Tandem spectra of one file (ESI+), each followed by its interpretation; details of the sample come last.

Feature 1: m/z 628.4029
86.0964(260) [C5H12N+]
157.1338(587) [C8H17N2O+]
169.1334(353) [C9H17N2O+]
185.1283(999) [C9H17N2O2+]
197.1301(269)
200.1391(300) [C9H18N3O2+]
211.1061(209)
228.1348(892) [C10H18N3O3+]
243.1348(247)
284.2008(422) [C19H26NO+]
327.2032(369) [C15H27N4O4+]
412.2554(377) [C19H34N5O5+]
413.2644(188) [C21H37N2O6+]
511.3201(219)
Call: Likely formula C29H53N7O8 ([M+H]+, ion C29H54N7O8+). (p = 0.97). It comes off at 4.0 min.

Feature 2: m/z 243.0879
103.0530(51)
118.0647(47) [C8H8N+]
130.0648(83) [C9H8N+]
145.0760(198) [C9H9N2+]
157.0659(61)
170.0710(264) [C10H8N3+]
172.0870(999) [C10H10N3+]
173.0904(78)
198.0665(898) [C11H8N3O+]
199.0688(92)
200.0811(78) [C11H10N3O+]
216.0765(396) [C11H10N3O2+]
217.0807(54)
243.0873(447) [C12H11N4O2+ (precursor)]
Call: Putatively lumichrome (C12H10N4O2, [M+H]+): Cc1cc2nc3[nH]c(=O)[nH]c(=O)c3nc2cc1C. It comes off at 4.1 min.

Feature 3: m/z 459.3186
86.0957(743) [C5H12N+]
120.0817(154) [C8H10N+]
132.1006(203)
136.0745(88)
166.0855(198) [C9H12NO2+]
173.1270(105)
187.1434(248) [C9H19N2O2+]
199.1808(999) [C11H23N2O+]
215.1370(179)
227.1754(255) [C12H23N2O2+]
233.1497(670) [C10H21N2O4+]
234.1514(107)
243.0914(297)
328.2214(151)
Call: Likely formula C22H42N4O6 ([M+H]+, ion C22H43N4O6+). (p = 0.97). It comes off at 4.1 min.

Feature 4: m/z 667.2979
166.0863(89) [C9H12NO2+]
311.1395(123) [C18H19N2O3+]
337.1189(999) [C19H17N2O4+]
338.1251(556) [C19H18N2O4+•]
339.1314(263)
369.1430(305) [C17H23NO8+•]
370.1544(155) [C23H20N3O2+]
371.1614(130) [C20H23N2O5+]
452.2178(250) [C25H30N3O5+]
453.2217(81)
478.1958(433) [C26H28N3O6+]
479.2008(136)
510.2217(386)
635.2689(140)
Call: Likely formula C34H42N4O10 ([M+H]+, ion C34H43N4O10+). Class: Tetrapyrroles and derivatives. (p = 0.95). It comes off at 4.1 min.
Structure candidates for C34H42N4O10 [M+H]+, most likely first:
  0.16 COC(=O)C1C(=O)c2c([nH]c(CC3NC(=O)C(C)=C3CCO)c2C)C1c1[nH]c(CC2NC(=O)C(C(O)CO)=C2C)c(C)c1CCC(=O)O (in silico)
  0.84 other

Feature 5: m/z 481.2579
85.0279(271) [C4H5O2+]
126.0214(585)
144.1007(162)
149.1329(176) [C11H17+]
213.1482(187) [C12H21O3+]
231.1591(203) [C12H23O4+]
269.1766(119) [C18H23NO+•]
297.1676(144)
302.1413(226) [C14H24NO4S+]
341.1127(120)
355.2602(143) [C19H35N2O4+]
356.2427(804) [C19H34NO5+]
357.2468(154)
481.2570(999) [C21H41N2O8S+ (precursor)]
Call: Likely formula C21H40N2O8S ([M+H]+, ion C21H41N2O8S+). (p = 0.91). It comes off at 4.1 min.
Structure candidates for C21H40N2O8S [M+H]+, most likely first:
  0.22 C[N+](C)(C)CC(CC(=O)[O-])OC(=O)CCCCCCCCCCC(=O)NCCS(=O)(=O)O (in silico)
  0.78 other

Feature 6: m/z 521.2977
86.0964(837) [C5H12N+]
120.0806(363) [C8H10N+]
166.0870(593) [C9H12NO2+]
180.1040(142)
199.1807(999) [C11H23N2O+]
200.1857(113)
215.1404(354)
227.1752(629) [C12H23N2O2+]
228.1781(120)
231.1136(421) [C13H15N2O2+]
243.1339(412) [C11H19N2O4+]
277.1193(774) [C14H17N2O4+]
278.1213(136)
356.2199(112)
Call: Likely formula C26H40N4O7 ([M+H]+, ion C26H41N4O7+). (p = 0.97). It comes off at 4.2 min.
Structure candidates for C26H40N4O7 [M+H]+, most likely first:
  0.11 CCC(C)C(N)C(=O)NC(C(=O)NC(CCC(=O)O)C(=O)NC(Cc1ccccc1)C(=O)O)C(C)CC (in silico)
  0.04 CCC(C)C(N)C(=O)NC(CC(C)C)C(=O)NC(CCC(=O)O)C(=O)NC(Cc1ccccc1)C(=O)O (in silico)
  0.04 CCC(C)C(NC(=O)C(N)CC(C)C)C(=O)NC(CCC(=O)O)C(=O)NC(Cc1ccccc1)C(=O)O (in silico)
  0.81 other

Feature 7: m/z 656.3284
120.0805(652) [C8H10N+]
166.0860(115) [C9H12NO2+]
187.1448(627) [C9H19N2O2+]
213.0887(112)
215.1385(378) [C10H19N2O3+]
249.1243(691) [C13H17N2O3+]
277.1179(999) [C14H17N2O4+]
278.1241(162)
279.1700(146) [C15H23N2O3+]
360.1575(598)
361.1582(115)
378.1678(375)
445.2438(129)
473.2384(124) [C24H33N4O6+]
Call: Likely formula C33H45N5O9 ([M+H]+, ion C33H46N5O9+). (p = 0.99). It comes off at 4.4 min.
Structure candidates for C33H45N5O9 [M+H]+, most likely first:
  0.12 CCC(C)C(NC(=O)C(NC(=O)C(CCC(=O)O)NC(=O)C(N)Cc1ccccc1)C(C)O)C(=O)NC(Cc1ccccc1)C(=O)O (in silico)
  0.07 CC(C)CC(NC(=O)C(NC(=O)C(CCC(=O)O)NC(=O)C(N)Cc1ccccc1)C(C)O)C(=O)NC(Cc1ccccc1)C(=O)O (in silico)
  0.81 other

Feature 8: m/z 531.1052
255.0656(141) [C15H11O4+]
274.0387(244)
277.0471(999) [C15H10NaO4+]
278.0501(184)
283.0453(127) [C12H11O8+]
329.0327(56)
Call: Ion formula C30H20NaO8+; adduct and structure open. (p = 0.99). It comes off at 4.4 min.

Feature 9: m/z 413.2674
123.0809(52) [C8H11O+]
124.0752(57)
132.0854(52)
183.1171(70) [C14H15+]
413.2671(999) [C24H38NaO4+ (precursor)]
Call: Ion formula C24H38NaO4+; adduct and structure open. This ion alone may not settle the call. (p = 0.93). It comes off at 4.7 min.

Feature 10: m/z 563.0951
271.0608(999) [C15H11O5+]
272.0639(183)
293.0426(949) [C15H10NaO5+]
294.0456(140)
309.0081(158)
327.0193(173)
345.0289(237)
363.0405(260)
364.0420(48)
Call: Ion formula C30H20NaO10+; adduct and structure open. (p = 0.99). It comes off at 4.9 min.

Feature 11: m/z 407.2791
145.1013(323) [C11H13+]
147.1170(196) [C11H15+]
197.1323(384) [C15H17+]
199.1479(249) [C15H19+]
211.1489(198) [C16H19+]
213.1645(791) [C16H21+]
225.1658(204)
243.1388(330)
307.2413(664) [C23H31+]
325.2516(314) [C23H33O+]
335.2373(341) [C24H31O+]
353.2473(999) [C24H33O2+]
354.2521(331)
371.2600(215)
Call: 3-alpha-7-beta-12-keto, C24H38O5, [M+H]+, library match (level 2). SMILES CC(CCC(=O)O)C1CCC2C3C(O)CC4CC(O)CCC4(C)C3CC(=O)C12C. It comes off at 4.9 min.

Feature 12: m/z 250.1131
134.0463(479) [C5H4N5+]
165.0223(136) [C6H5N4S+]
167.0255(41)
182.0496(999) [C6H8N5S+]
183.0522(56)
194.0491(81) [C7H8N5S+]
204.1386(57)
Call: Likely formula C11H15N5S ([M+H]+, ion C11H16N5S+). Class: Imidazopyrimidines. (p = 0.98). It comes off at 5.0 min.
Structure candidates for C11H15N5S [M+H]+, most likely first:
  0.34 N-(3-methylbut-2-enyl)-2-methylsulfanyl-7H-purin-6-amine, CSc1nc(NCC=C(C)C)c2[nH]cnc2n1
  0.66 other

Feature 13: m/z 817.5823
337.2534(69) [C24H33O+]
355.2640(999) [C24H35O2+]
356.2675(274)
373.2744(410) [C24H37O3+]
374.2776(118)
Call: Ion formula C48H81O10+; adduct and structure open. Class: Steroids and steroid derivatives. (p = 1.00). It comes off at 5.0 min.
Structure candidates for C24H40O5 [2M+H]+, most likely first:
  0.30 cholic acid, CC(CCC(=O)O)C1CCC2C3C(O)CC4CC(O)CCC4(C)C3CC(O)C12C
  0.70 other

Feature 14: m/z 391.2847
105.0697(149) [C8H9+]
107.0860(194) [C8H11+]
133.1009(154) [C10H13+]
145.1011(273) [C11H13+]
147.1161(222) [C11H15+]
159.1171(204) [C12H15+]
161.1328(182) [C12H17+]
173.1329(172) [C13H17+]
199.1489(169) [C15H19+]
213.1639(295) [C16H21+]
319.2430(158) [C24H31+]
337.2527(290) [C24H33O+]
355.2639(999) [C24H35O2+]
356.2679(274)
Call: Neutral formula C24H40O5 ([M+H-H2O]+); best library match cholic acid, SMILES CC12CCC(O)CC1CC(O)C1C2CC(O)C2(C)C(C(C)CCC(=O)O)CCC12. The spectrum does not separate it from 3a,4b,7a-trihydroxy-5b-cholanoic acid (CC(CCC(=O)O)C1CCC2C3C(O)CC4C(O)C(O)CCC4(C)C3CCC12C). It comes off at 5.1 min.

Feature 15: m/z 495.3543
109.0783(145)
126.1007(165)
170.0934(852) [C7H12N3O2+]
180.1137(168) [C9H14N3O+]
197.1402(293) [C9H17N4O+]
198.1466(81)
224.1029(246) [C10H14N3O3+]
241.1293(999) [C10H17N4O3+]
242.1314(162)
357.2778(78)
397.2740(127) [C24H35N3O2+•]
477.3431(958) [C26H45N4O4+]
478.3450(386)
495.3535(772) [C26H47N4O5+ (precursor)]
Call: Likely formula C26H46N4O5 ([M+H]+, ion C26H47N4O5+). (p = 0.96). It comes off at 5.2 min.
Structure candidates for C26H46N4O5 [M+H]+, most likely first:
  0.06 CCCCCCCCCCCCCC(O)CC(=O)NCCC(=O)NC(Cc1cncn1C)C(=O)O (in silico)
  0.04 Cn1cncc1CC(NC(=O)CCNC(=O)CCCCCCCCCCCCCCCO)C(=O)O (in silico)
  0.90 other

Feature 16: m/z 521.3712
109.0755(136) [C6H9N2+]
126.1036(66)
153.0655(104) [C7H9N2O2+]
170.0924(550) [C7H12N3O2+]
171.0943(63)
197.1391(297) [C9H17N4O+]
224.1027(161) [C10H14N3O3+]
241.1308(994) [C12H19NO4+•]
242.1316(171)
447.2932(61)
459.3622(82)
503.3580(947) [C28H47N4O4+]
504.3614(248)
521.3698(999) [C28H49N4O5+ (precursor)]
Call: Likely formula C28H48N4O5 ([M+H]+, ion C28H49N4O5+). (p = 0.97). It comes off at 5.4 min.
Structure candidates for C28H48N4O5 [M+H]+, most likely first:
  0.14 CCCCCCC(O)CC=CCCCCCCCC(=O)NCCC(=O)NC(Cc1cncn1C)C(=O)O (in silico)
  0.86 other

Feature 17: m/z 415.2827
107.0851(120) [C8H11+]
121.1006(113) [C9H13+]
135.1181(99)
147.1180(115)
149.1327(86) [C11H17+]
187.1462(93)
201.1638(89) [C15H21+]
243.2091(89)
261.1823(100) [C15H26NaO2+]
357.2801(576) [C24H37O2+]
358.2830(200)
397.2691(119)
413.2645(98)
415.2827(999) [C24H40NaO4+ (precursor)]
Call: [M+Na]+ of C24H40O4. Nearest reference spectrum ChenoDeoxyCholic acid, CC(CCC(=O)O)C1CCC2C3C(O)CC4CC(O)CCC4(C)C3CCC12C; the fit is partial, so an isomer is as likely. Alternative with the same formula: Isodeoxycholic acid (CC(CCC(=O)O)C1CCC2C3C(O)CC4CCCCC4(C)C3CC(O)C12C). It comes off at 6.0 min.

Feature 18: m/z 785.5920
135.1172(42) [C10H15+]
339.2683(165) [C24H35O+]
340.2716(42)
355.2624(43) [C24H35O2+]
357.2790(999) [C24H37O2+]
358.2827(278)
373.2734(50) [C24H37O3+]
375.2896(81) [C24H39O3+]
Call: Ion formula C48H81O8+; adduct and structure open. (p = 1.00). It comes off at 6.0 min.
Structure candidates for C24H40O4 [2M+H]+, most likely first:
  0.30 Deoxycholic acid, CC(CCC(=O)O)C1CCC2C3CCC4CC(O)CCC4(C)C3CC(O)C12C
  0.13 ChenoDeoxyCholic acid, CC(CCC(=O)O)C1CCC2C3C(O)CC4CC(O)CCC4(C)C3CCC12C
  0.05 Hyodeoxycholic acid, CC(CCC(=O)O)C1CCC2C3CC(O)C4CC(O)CCC4(C)C3CCC12C
  0.04 CC(CCC(=O)O)C1CCC2C3CCC4CC(O)CCC4(C)C3C(O)CC12C
  0.03 1beta,3alpha-Dihydroxy-5beta-cholan-24-oic Acid, CC(CCC(=O)O)C1CCC2C3CCC4CC(O)CC(O)C4(C)C3CCC12C
  0.45 other

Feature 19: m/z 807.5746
413.2663(798) [C24H38NaO4+]
414.2697(258)
415.2817(999) [C24H40NaO4+]
416.2859(265)
417.2895(45)
Call: Ion formula C48H80NaO8+; adduct and structure open. (p = 1.00). It comes off at 6.0 min.

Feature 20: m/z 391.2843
145.1011(651) [C11H13+]
147.1167(164) [C11H15+]
149.1325(254) [C11H17+]
159.1169(159) [C12H15+]
161.1322(130) [C12H17+]
199.1482(254) [C15H19+]
201.1638(200) [C15H21+]
213.1640(202) [C16H21+]
215.1794(206) [C16H23+]
227.1794(129) [C17H23+]
309.2577(999) [C23H33+]
310.2612(238)
337.2525(228) [C24H33O+]
355.2630(492) [C24H35O2+]
Call: [M+H]+, C24H38O4, CC(CCC(=O)O)C1CCC2C3CCC4CC(O)CCC4(C)C3CC(=O)C12C, 12-Ketolithocholic acid [level 2] Regioisomers cannot be ruled out by MS2. It comes off at 6.1 min.

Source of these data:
Sample origin: Acinonyx jubatus
MS platform: maXis
Time: Day 17
Method: C18 positive ESI maXis
Health: unhealthy
Material: feces
Data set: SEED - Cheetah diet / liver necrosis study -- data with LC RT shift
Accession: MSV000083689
